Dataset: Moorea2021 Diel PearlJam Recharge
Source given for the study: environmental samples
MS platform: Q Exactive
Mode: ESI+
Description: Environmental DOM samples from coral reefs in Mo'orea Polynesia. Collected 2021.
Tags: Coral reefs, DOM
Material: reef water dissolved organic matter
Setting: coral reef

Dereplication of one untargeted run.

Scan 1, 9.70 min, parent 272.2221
240.1960 100 C14H26NO2+ loss of CH4O
194.1905 16 C13H24N+ loss of C2H6O3
177.1639 15 C13H21+ loss of C2H9NO3
95.0856 12 C7H11+
121.1013 10 C9H13+
222.1854 8 C14H24NO+ loss of CH6O2
195.1744 7 C13H23O+ loss of C2H7NO2
81.0702 7 C6H9+
237.1851 5 C15H25O2+ loss of H2O + NH3
187.1483 5 C14H19+ loss of CH11NO3
107.0856 5 C8H11+
109.1012 4 C8H13+
135.1170 4 C10H15+
97.1013 4
83.0856 4
212.2008 3
138.1279 3
93.0700 3
156.1021 3
112.0759 3
97.0647 2
255.1949 2
85.1013 2
125.0961 2
124.1121 2
152.1436 2
172.1331 2
79.0542 2
Annotation?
Ion formula C15H30NO3+; adduct and structure open.

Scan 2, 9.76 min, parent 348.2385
111.0441 100 C6H7O2+
129.0546 58 C6H9O3+
161.0810 58 C7H13O4+
143.0704 54 C7H11O3+
153.1275 43 C10H17O+
115.0754 37 C6H11O2+
101.0598 26 C5H9O2+
135.1169 24 C10H15+
185.1537 24 C11H21O2+
147.0652 23 C6H11O4+
281.1748 20 C16H25O4+ loss of CH9NO2
331.2119 19 C17H31O6+ loss of NH3
83.0493 14 C5H7O+
299.1855 13 C16H27O5+ loss of CH7NO
171.1380 12 C10H19O2+
97.0649 12 C6H9O+
313.2017 10 C17H29O5+ loss of H2O + NH3
107.0856 5 C8H11+
295.1911 4 C17H27O4+ loss of 2 H2O + NH3
203.1642 4 C11H23O3+
93.0700 4
95.0856 4
81.0701 3
109.1013 2
111.0803 2
83.0857 2
330.3153 1
235.1695 1
Annotation?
Likely formula C17H30O6 ([M+NH4]+, ion C17H34NO6+). Class: Fatty Acyls.

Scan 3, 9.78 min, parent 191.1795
135.1170 100 C10H15+ loss of C4H8
107.0856 44 C8H11+ loss of C6H12
121.1013 35 C9H13+ loss of C5H10
191.1798 27 C14H23+ (precursor)
93.0699 22 C7H9+ loss of C7H14
119.0857 21 C9H11+ loss of C5H12
133.1014 15 C10H13+ loss of C4H10
83.0858 15 C6H11+
149.1329 13 C11H17+ loss of C3H6
173.1329 12
131.0858 12
91.0541 11 C7H7+
105.0699 11 C8H9+ loss of C6H14
95.0857 10 C7H11+ loss of C7H12
109.1012 6 C8H13+ loss of C6H10
145.1010 6
81.0700 6 C6H9+
137.0962 5
161.1334 5 C12H17+ loss of C2H6
79.0545 5 C6H7+
95.0490 4
120.0931 4
149.0962 4
135.0809 4
173.0970 4
117.0702 4
159.1170 3
163.1485 3
Which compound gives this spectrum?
Ion formula C14H23+; adduct and structure open. May be an in-source fragment.

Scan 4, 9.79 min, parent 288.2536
106.0864 100 C4H12NO2+
88.0759 49 C4H10NO+
227.2008 22 C14H27O2+ loss of C2H7NO
95.0857 7 C7H11+
135.1169 6
109.1013 5 C8H13+
221.1541 4
270.2438 4 C16H32NO2+ loss of H2O
153.1275 3
81.0700 2 C6H9+
239.1649 2
193.1586 2
107.0855 2
270.1606 2
121.1016 2
155.1075 2
83.0855 2 C6H11+
270.1928 1
191.1807 1
97.0650 1
85.0650 1
211.1141 1
253.1828 1
93.0698 1
126.0917 1
95.0491 1
85.1014 1 C6H13+
243.1793 1
Annotation?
[M+H]+, C16H33NO3, CCCCCCCCCCCC(=O)N(CCO)CCO, Lauryl diethanolamide [level 2] Branching and double-bond position are not determined by this spectrum.

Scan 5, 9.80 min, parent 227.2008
95.0856 100 C7H11+
109.1013 99 C8H13+
151.1483 95 C11H19+ loss of C3H8O2
191.1796 84 C14H23+ loss of 2 H2O
100.1122 69
121.1013 66 C9H13+
149.1327 66 C11H17+ loss of C3H10O2
135.1169 60
123.1169 49 C9H15+
107.0857 40 C8H11+
83.0858 29 C6H11+
81.0702 25 C6H9+
209.1661 21
85.0650 21 C5H9O+
93.0700 14 C7H9+
99.0805 14 C6H11O+
90.9768 14
227.2008 14 C14H27O2+ (precursor)
97.1013 11 C7H13+
127.1120 10 C8H15O+
153.1274 9 C10H17O+ loss of C4H10O
167.1433 8 C11H19O+ loss of C3H8O
153.0912 8
111.1169 7 C8H15+
186.1851 7
125.0962 7 C8H13O+
111.0805 6 C7H11O+
139.1117 6 C9H15O+ loss of C5H12O
Which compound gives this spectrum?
Likely formula C14H26O2 ([M+H]+, ion C14H27O2+).

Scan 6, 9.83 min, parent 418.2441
401.2176 100 C20H33O8+ loss of NH3
201.1122 56 C10H17O4+
111.0442 23 C6H7O2+
129.0548 18 C6H9O3+
183.1018 9 C10H15O3+
101.0599 9 C5H9O2+
147.0655 8 C6H11O4+
255.1586 7 C14H23O4+
273.1703 6 C14H25O5+
83.0494 5 C5H7O+
95.0855 5 C7H11+
137.0962 4 C9H13O+
165.0911 4 C10H13O2+
119.0856 4
109.1012 3
155.1067 3
95.0491 3
121.0648 3
153.0914 3
93.0702 3
107.0856 3
117.0545 3
81.0700 3
85.0652 3
113.0601 3
133.1013 3
167.0858 3
121.1018 3
What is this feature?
Ion formula C20H36NO8+; adduct and structure open.

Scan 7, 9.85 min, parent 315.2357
315.2353 100 C18H35O2S+ (precursor)
297.2249 25 C18H33OS+ loss of H2O
95.0857 22 C7H11+
109.1013 20 C8H13+
81.0702 18 C6H9+
143.0892 14 C8H15S+
115.0578 13 C6H11S+
121.1013 11 C9H13+
123.1169 10 C9H15+
137.1326 8 C10H17+
101.0422 7 C5H9S+
135.1170 7 C10H15+
157.1048 6 C9H17S+
107.0857 6 C8H11+
129.0733 6 C7H13S+
93.0700 6 C7H9+
83.0857 5 C6H11+
171.1203 5 C10H19S+
149.1328 5 C11H17+
169.1046 5 C10H17S+
143.1064 4 C8H15O2+
97.1012 4 C7H13+
163.1483 4 C12H19+
119.0856 3 C9H11+
297.1862 3
297.2962 3
270.2428 3
133.1014 3 C10H13+
What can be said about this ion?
Level 4: C18H35O2S+.

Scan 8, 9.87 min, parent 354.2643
273.2216 100 C19H29O+ loss of CH7NO3
243.1230 23
81.0701 19 C6H9+
215.1550 18
117.0547 16 C5H9O3+
319.2269 15 C20H31O3+ loss of H2O + NH3
229.1703 13
255.2107 13 C19H27+ loss of CH9NO4
147.1171 12 C11H15+
214.1518 10
213.1479 10 C12H21O3+
139.0759 9 C8H11O2+
95.0856 8 C7H11+
227.1634 7
109.1012 7 C8H13+
107.0856 7 C8H11+
228.1682 7
175.0755 7 C11H11O2+
139.0154 6
127.0753 6 C7H11O2+
121.1011 5 C9H13+
93.0701 5 C7H9+
193.1223 5 C12H17O2+
301.2169 5 C20H29O2+ loss of 2 H2O + NH3
105.0698 4 C8H9+
319.1898 4
133.1015 4 C10H13+
151.1122 4 C10H15O+
Identity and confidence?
Likely formula C20H32O4 ([M+NH4]+, ion C20H36NO4+).

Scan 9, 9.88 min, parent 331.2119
111.0442 100 C6H7O2+
153.1276 94 C10H17O+
129.0547 69 C6H9O3+
101.0599 65 C5H9O2+
135.1169 61 C10H15+
147.0654 36 C6H11O4+
98.9843 34
185.1535 31 C11H21O2+
83.0494 18 C5H7O+
171.1383 18 C10H19O2+
161.0813 18 C7H13O4+
281.1758 18 C16H25O4+ loss of CH6O2
155.0706 17 C8H11O3+
93.0701 15 C7H9+
143.0706 14 C7H11O3+
107.0857 14 C8H11+
81.0702 14 C6H9+
97.0649 14 C6H9O+
109.1012 13 C8H13+
95.0858 12 C7H11+
115.0756 12 C6H11O2+
111.0806 12 C7H11O+
183.0658 10
109.0650 10 C7H9O+
83.0858 10 C6H11+
203.1646 10 C11H23O3+
299.1867 8
137.0599 8 C8H9O2+
What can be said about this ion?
Ion formula C17H31O6+; adduct and structure open. Class: Fatty Acyls.

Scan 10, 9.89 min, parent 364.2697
127.0755 100 C7H11O2+
283.1906 76 C16H27O4+ loss of C2H11NO2
153.1276 66 C10H17O+
171.1381 60 C10H19O2+
113.0598 59 C6H9O2+
135.1169 52 C10H15+
265.1799 39 C16H25O3+ loss of C2H13NO3
145.0860 25 C7H13O3+
95.0491 23 C6H7O+
85.0650 22 C5H9O+
300.2180 22 C16H30NO4+ loss of C2H8O2
175.1483 20 C13H19+
95.0857 20 C7H11+
237.1851 20 C15H25O2+
193.1585 19 C13H21O+
297.2077 17
271.1915 16 C15H27O4+ loss of C3H11NO2
112.0760 15
81.0701 15 C6H9+
107.0856 14 C8H11+
197.1901 14 C13H25O+
131.0706 13 C6H11O3+
199.1332 12 C11H19O3+
109.1011 12 C8H13+
93.0701 12 C7H9+
97.0648 11 C6H9O+
133.1013 10 C10H13+
121.1013 9 C9H13+
What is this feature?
Ion formula C18H38NO6+; adduct and structure open.

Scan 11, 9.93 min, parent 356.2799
177.1276 100 C12H17O+
163.1331 25 C8H19O3+
159.1170 14 C12H15+
103.0755 6 C5H11O2+
107.0703 5 C4H11O3+
134.0813 4
89.0599 3
104.0789 3
149.0963 2
167.1065 2
95.0856 2
275.2291 2
119.0856 2
121.1015 2
83.0856 2
275.2016 2
109.1011 2
321.2424 2
107.0856 2
131.0860 2
193.1224 1
315.1938 1
339.2004 1
97.1013 1
81.0701 1
338.2856 1
93.0699 1
91.0542 1
Which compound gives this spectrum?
Ion formula C20H38NO4+; adduct and structure open.

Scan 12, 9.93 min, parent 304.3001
304.3002 100 C21H38N+ (precursor)
91.0544 37 C7H7+
212.2376 21 C14H30N+ loss of C7H8
287.1686 3
286.1875 2
90.9767 2
153.1274 2
269.1553 2
81.0699 1
244.1762 1
109.1012 1
135.1166 1
227.1436 1
95.0857 1
255.1589 1
93.0699 1
287.1975 1
97.1015 1
121.1014 1
83.0858 1
85.0649 1
85.0285 1
107.0855 1
215.1089 1
209.1336 1
114.0914 1
149.0965 1
286.2186 1
Annotation?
[M]+ of C21H38N: Benzododecinium, CCCCCCCCCCCC[N+](C)(C)Cc1ccccc1, or an isomer much like it.
Structure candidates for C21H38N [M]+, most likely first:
- 92% Benzododecinium, CCCCCCCCCCCC[N+](C)(C)Cc1ccccc1
- 8% something else

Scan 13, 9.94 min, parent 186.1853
186.1854 100 C11H24NO+ (precursor)
116.1071 27 C6H14NO+ loss of C5H10
115.1230 3
98.0965 3 C6H12N+ loss of C5H12O
81.0701 2 C6H9+
116.9722 2
118.9834 2
141.1387 1
154.1220 1
117.9799 1
132.9661 1
169.1708 1
144.9563 1
100.1123 1
Annotation?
Likely formula C11H23NO ([M+H]+, ion C11H24NO+).
Structure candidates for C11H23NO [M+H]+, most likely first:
- 11% 4-methyl-N-(2-methylbutyl)pentanamide, CCC(C)CNC(=O)CCC(C)C
- 89% something else

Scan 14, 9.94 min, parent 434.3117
199.1330 100 C11H19O3+
143.1068 91 C8H15O2+
125.0962 28 C8H13O+
107.0857 17 C8H11+
97.1013 8 C7H13+
109.1013 5 C8H13+
85.0650 5 C5H9O+
119.0858 4 C9H11+
275.1855 4
117.0548 4
103.0755 3
81.0703 3
95.0857 2
83.0859 2
173.1174 2
83.0495 2
175.1483 2
93.0700 2
155.1069 2
109.0649 2
198.1500 1
127.1119 1
91.0542 1
153.0908 1
133.1010 1
159.1171 1
95.0493 1
120.0888 1
Which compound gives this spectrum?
Likely formula C22H40O7 ([M+NH4]+, ion C22H44NO7+).

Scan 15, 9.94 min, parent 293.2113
257.1902 100 C18H25O+ loss of 2 H2O
217.1590 86 C15H21O+ loss of C3H8O2
251.1433 27
275.2010 21 C18H27O2+ loss of H2O
131.0857 21 C10H11+
215.1797 18 C16H23+ loss of C2H6O3
293.2139 16 C18H29O3+ (precursor)
203.1068 12
187.1482 11 C14H19+
149.0235 10
239.1797 10 C18H23+ loss of 3 H2O
199.1483 9 C15H19+ loss of C3H10O3
197.1326 8 C15H17+ loss of C3H12O3
276.2038 8
229.1954 8 C17H25+ loss of CH2O2 + H2O
173.1327 7 C13H17+
157.1015 7 C12H13+
201.1276 7
213.1641 7 C16H21+ loss of C2H8O3
95.0858 7 C7H11+
145.1014 6 C11H13+
183.1167 6
109.1015 6 C8H13+
143.0857 5 C11H11+
119.0857 5 C9H11+
105.0699 5 C8H9+
121.1011 5 C9H13+
133.1013 5 C10H13+
Which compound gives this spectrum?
Ion formula C18H29O3+; adduct and structure open.

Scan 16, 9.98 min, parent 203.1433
203.1434 100 C14H19O+ (precursor)
133.1013 54 C10H13+ loss of C4H6O
147.1169 54 C11H15+ loss of C3H4O
161.1327 48 C12H17+ loss of C2H2O
119.0857 27 C9H11+ loss of C5H8O
95.0858 21 C7H11+
121.1011 17 C9H13+ loss of C5H6O
105.0700 16 C8H9+ loss of C6H10O
161.0960 16 C11H13O+ loss of C3H6
81.0701 16 C6H9+
147.0804 15 C10H11O+ loss of C4H8
185.1325 14 C14H17+ loss of H2O
109.1013 14 C8H13+ loss of C6H6O
107.0856 12 C8H11+ loss of C6H8O
175.1485 11 C13H19+ loss of CO
157.1012 10 C12H13+ loss of C2H6O
175.1118 9 C12H15O+ loss of C2H4
143.0859 8 C11H11+ loss of C3H8O
185.0969 8
93.0700 8 C7H9+
79.0544 7 C6H7+
159.1172 7 C12H15+ loss of C2H4O
131.0856 7 C10H11+ loss of C4H8O
135.1170 6 C10H15+ loss of C4H4O
125.0959 5
97.1012 4
109.0653 4 C7H9O+ loss of C7H10
83.0856 4 C6H11+
What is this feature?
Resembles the [M+H-2H2O]+ spectrum of Dihydrojasmonic Acid (CCCCCC1C(=O)CCC1CC(=O)O, m/z 177.1274); the precursor differs by +C2H2. Ion formula C14H19O+. Most simply C2H2 more (two carbons and a double bond), position undetermined. The formula is firmer than the structure.

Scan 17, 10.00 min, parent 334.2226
111.0442 100 C6H7O2+
161.0811 92 C7H13O4+
143.0705 81 C7H11O3+
157.1226 58 C9H17O2+
115.0755 57 C6H11O2+
125.0963 54 C8H13O+
129.0547 52 C6H9O3+
199.1330 50 C11H19O3+
303.1806 31 C15H27O6+ loss of CH5N
97.1013 29 C7H13+
317.2174 20
267.1589 17 C15H23O4+ loss of CH9NO2
83.0494 17 C5H7O+
101.0598 14 C5H9O2+
117.0548 13 C5H9O3+
253.1433 11 C14H21O4+ loss of C2H11NO2
147.0653 11 C6H11O4+
97.0649 10 C6H9O+
83.0858 8 C6H11+
109.1014 8 C8H13+
299.2022 8
149.0600 8 C9H9O2+
81.0702 7 C6H9+
285.1708 7 C15H25O5+ loss of CH7NO
107.0858 7 C8H11+
95.0856 6 C7H11+
150.0634 6
271.1519 6
What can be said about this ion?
Likely formula C16H28O6 ([M+NH4]+, ion C16H32NO6+). Class: Fatty Acyls.

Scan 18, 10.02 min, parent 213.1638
213.1636 100 C16H21+ (precursor)
171.1169 67 C13H15+ loss of C3H6
121.1009 45 C9H13+ loss of C7H8
107.0858 45 C8H11+
123.1171 37 C9H15+ loss of C7H6
88.0759 36
157.1017 31 C12H13+ loss of C4H8
81.0701 29 C6H9+
83.0858 27 C6H11+
145.0425 26
95.0856 22 C7H11+
185.1328 22 C14H17+ loss of C2H4
85.0651 20
93.0702 19 C7H9+
177.1640 19
135.1171 18 C10H15+ loss of C6H6
79.0545 18 C6H7+
111.0810 17
198.1038 17
125.0961 16
129.0480 15
143.0856 15 C11H11+ loss of C5H10
195.1172 15
153.0916 14
97.1014 13 C7H13+
181.0917 13
195.1348 12
142.1229 12
Identity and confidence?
Ion formula C16H21+; adduct and structure open.

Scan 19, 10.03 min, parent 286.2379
254.2116 100 C15H28NO2+ loss of CH4O
208.2061 17 C14H26N+ loss of C2H6O3
95.0856 12 C7H11+
191.1795 12 C14H23+ loss of C2H9NO3
109.1013 10 C8H13+
236.2010 10 C15H26NO+ loss of CH6O2
135.1169 9 C10H15+
121.1012 9 C9H13+
209.1901 7 C14H25O+ loss of C2H7NO2
81.0701 7 C6H9+
152.1435 6 C10H18N+
138.1278 4 C9H16N+
83.0857 4
201.1638 4
97.1013 4
107.0856 4
149.1326 3
226.2167 3
166.1591 3
93.0700 3
218.1905 3
123.1169 2
124.1122 2
97.0649 2
237.1852 2
111.1168 2
111.0805 2
286.2395 2 C16H32NO3+ (precursor)
What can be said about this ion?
Likely formula C16H31NO3 ([M+H]+, ion C16H32NO3+).

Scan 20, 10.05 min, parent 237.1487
237.1486 100 C14H21O3+ (precursor)
161.1326 75 C12H17+ loss of C2H4O3
201.1639 65
219.1746 37
145.1012 33 C11H13+ loss of C3H8O3
159.1171 32 C12H15+ loss of C2H6O3
119.0858 31 C9H11+
121.1012 28 C9H13+
107.0856 27 C8H11+
153.0911 27 C9H13O2+ loss of C5H8O
95.0856 25 C7H11+
89.0599 25
109.1013 24 C8H13+
105.0700 23 C8H9+
133.1013 22 C10H13+
93.0700 21 C7H9+
219.1390 19 C14H19O2+ loss of H2O
175.1485 18 C13H19+ loss of CH2O3
81.0701 18 C6H9+
173.1323 17 C13H17+ loss of CH2O2 + H2O
209.1537 14 C13H21O2+ loss of CO
149.1329 12 C11H17+ loss of C3H4O3
220.1987 12
135.1166 12 C10H15+
131.0857 11 C10H11+
179.1434 11 C12H19O+ loss of C2H2O2
109.0648 10 C7H9O+
123.0805 10 C8H11O+
Which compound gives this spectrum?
Ion formula C14H21O3+; adduct and structure open.
